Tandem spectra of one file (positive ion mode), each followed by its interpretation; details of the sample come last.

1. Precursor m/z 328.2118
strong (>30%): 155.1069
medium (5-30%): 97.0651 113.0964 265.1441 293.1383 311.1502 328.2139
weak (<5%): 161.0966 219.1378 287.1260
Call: Tentative composition C17H30NO5+. Elutes at 396 s.
Peak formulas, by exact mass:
328.2139 = C17H30NO5+ (precursor)
265.1441 = C15H21O4+
219.1378 = C14H19O2+
161.0966 = C11H13O+
155.1069 = C9H15O2+
113.0964 = C7H13O+
97.0651 = C6H9O+

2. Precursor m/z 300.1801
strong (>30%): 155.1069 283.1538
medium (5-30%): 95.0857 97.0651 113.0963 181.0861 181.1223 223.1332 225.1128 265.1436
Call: Ion C15H26NO5+, likely [M+NH4]+ of C15H22O5; structure open. Elutes at 396 s.
Peak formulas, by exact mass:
283.1538 = C15H23O5+
265.1436 = C15H21O4+
225.1128 = C12H17O4+
223.1332 = C13H19O3+
181.1223 = C11H17O2+
181.0861 = C10H13O3+
155.1069 = C9H15O2+
113.0963 = C7H13O+
97.0651 = C6H9O+
95.0857 = C7H11+

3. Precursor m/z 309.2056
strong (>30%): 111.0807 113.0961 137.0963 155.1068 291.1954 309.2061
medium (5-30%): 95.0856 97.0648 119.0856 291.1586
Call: Ion formula C18H29O4+; adduct and structure open. Elutes at 396 s.
Peak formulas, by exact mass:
309.2061 = C18H29O4+ (precursor)
291.1954 = C18H27O3+
155.1068 = C9H15O2+
137.0963 = C9H13O+
119.0856 = C9H11+
113.0961 = C7H13O+
111.0807 = C7H11O+
97.0648 = C6H9O+
95.0856 = C7H11+

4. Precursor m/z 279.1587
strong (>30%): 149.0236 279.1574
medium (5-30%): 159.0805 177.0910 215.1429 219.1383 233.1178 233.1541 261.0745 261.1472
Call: Unassigned. Elutes at 396 s.

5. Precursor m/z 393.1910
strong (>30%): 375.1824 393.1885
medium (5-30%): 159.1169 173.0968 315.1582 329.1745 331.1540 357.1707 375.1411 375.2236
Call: Unassigned. Elutes at 397 s.

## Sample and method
Source given for the study: environmental samples
MS platform: Q-Exactive
Preparation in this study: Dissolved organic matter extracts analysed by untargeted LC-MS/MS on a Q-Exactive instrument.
Method: Q-Exactive LC-MS/MS
Material: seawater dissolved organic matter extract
Project: DOM Scripps Pier - 02162016
